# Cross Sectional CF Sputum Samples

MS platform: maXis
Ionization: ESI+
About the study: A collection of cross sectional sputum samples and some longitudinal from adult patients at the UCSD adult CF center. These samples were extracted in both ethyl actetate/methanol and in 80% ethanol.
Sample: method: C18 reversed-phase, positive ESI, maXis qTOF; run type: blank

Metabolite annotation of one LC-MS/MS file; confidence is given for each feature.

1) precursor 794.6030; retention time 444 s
{95.082, 149}
{123.115, 105}
{153.019, 109} C7H5O4+
{154.911, 103}
{184.074, 999}
{184.102, 193}
{185.074, 113}
{196.097, 165} C10H14NO3+
{216.085, 111}
{224.959, 107}
{265.791, 115}
{267.863, 117}
{327.984, 103}
{328.035, 113}
{366.145, 147} C18H25NO5P+
{449.384, 133}
{480.826, 111}
{523.220, 107}
{606.549, 147}
{723.426, 113}
{731.484, 115}
{792.469, 107}
What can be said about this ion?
[M+H]+ of PC O-38:5, C46H84NO7P (rule-based lipid annotation).

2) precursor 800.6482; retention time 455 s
{57.017, 143}
{102.042, 157}
{120.996, 114}
{121.096, 123}
{124.882, 141}
{124.998, 123}
{135.007, 116}
{140.087, 131}
{176.064, 131}
{184.074, 999}
{185.077, 276}
{326.919, 118}
{371.167, 121}
{478.323, 147}
{498.904, 129}
{602.528, 116} C35H73NO4P+
{626.989, 114}
{665.483, 137}
{714.524, 123}
{757.497, 129}
{798.634, 165}
{798.790, 135}
Identity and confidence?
ether phosphatidylcholine; PC O-38:2; C46H90NO7P; [M+H]+.

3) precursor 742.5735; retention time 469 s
{86.103, 77}
{104.102, 84}
{110.076, 78}
{113.966, 64}
{124.995, 74}
{156.186, 72}
{173.086, 66}
{184.072, 999}
{185.076, 132}
{186.079, 74}
{196.858, 68}
{227.033, 84}
{244.869, 71}
{247.008, 84}
{331.247, 79}
{347.858, 71}
{353.835, 73}
{395.950, 67}
{462.873, 72}
{502.900, 68}
{558.486, 78} C36H64NO3+
{603.538, 108} C39H71O4+
Identity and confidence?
ether phosphatidylcholine; PC O-34:3; C42H80NO7P; [M+H]+.

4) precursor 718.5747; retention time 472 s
{125.002, 115}
{148.034, 90}
{152.106, 92} C9H14NO+
{184.072, 999}
{185.074, 89}
{198.852, 90}
{210.967, 85}
{237.215, 92}
{252.913, 87}
{265.872, 90}
{292.232, 77}
{294.927, 80}
{334.969, 85}
{337.101, 79}
{337.269, 82}
{359.268, 97}
{366.145, 97}
{427.191, 100}
{443.115, 87}
{454.862, 79}
{530.741, 92}
{549.521, 89} C36H69O3+
What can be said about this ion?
[M+H]+ of PC O-32:1, C40H80NO7P (rule-based lipid annotation).

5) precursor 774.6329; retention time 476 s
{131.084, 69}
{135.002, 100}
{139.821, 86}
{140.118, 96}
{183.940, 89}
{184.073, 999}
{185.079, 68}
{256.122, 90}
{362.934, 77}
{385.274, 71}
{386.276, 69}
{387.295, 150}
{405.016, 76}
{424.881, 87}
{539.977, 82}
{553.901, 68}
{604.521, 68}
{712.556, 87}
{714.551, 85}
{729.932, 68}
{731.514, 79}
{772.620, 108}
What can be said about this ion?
ether phosphatidylcholine; PC O-36:1; C44H88NO7P; [M+H]+. Only the total of carbons and double bonds is known.

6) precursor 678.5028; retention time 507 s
{56.069, 83}
{86.099, 110}
{125.001, 60} C2H6O4P+
{136.871, 61}
{158.965, 68}
{168.034, 72}
{176.062, 83}
{184.073, 999}
{185.073, 153}
{198.868, 64}
{216.919, 66}
{233.008, 70}
{282.985, 72}
{283.989, 75}
{323.203, 61} C22H27O2+
{391.948, 61}
{474.462, 65}
{485.795, 64}
{538.550, 73}
{559.092, 61}
{560.301, 83}
{592.305, 85}
Which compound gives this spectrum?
Lipid: PC 28:0 (C36H72NO8P, [M+H]+). Sum composition; the individual chains are not resolved.

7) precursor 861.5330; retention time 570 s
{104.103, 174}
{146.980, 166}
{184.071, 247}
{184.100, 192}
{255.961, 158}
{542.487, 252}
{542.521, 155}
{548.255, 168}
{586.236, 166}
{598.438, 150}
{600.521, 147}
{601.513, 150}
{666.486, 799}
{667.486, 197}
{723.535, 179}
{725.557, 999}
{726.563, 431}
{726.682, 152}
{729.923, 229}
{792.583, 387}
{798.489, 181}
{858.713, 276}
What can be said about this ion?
Unknown.

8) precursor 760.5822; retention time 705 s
{184.072, 999}
{185.074, 163}
{206.896, 156}
{208.893, 106}
{216.924, 130}
{218.924, 108}
{226.950, 153}
{252.079, 139} C12H15NO3P+
{260.076, 114}
{269.221, 101}
{270.014, 109}
{281.008, 123}
{320.915, 106}
{321.917, 95}
{324.995, 106}
{342.237, 97}
{354.889, 99}
{367.930, 116}
{430.983, 118}
{580.664, 114}
{625.014, 128}
{760.582, 156} precursor
What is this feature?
Lipid: PC 34:1 (C42H82NO8P, [M+H]+). Sum composition; the individual chains are not resolved.
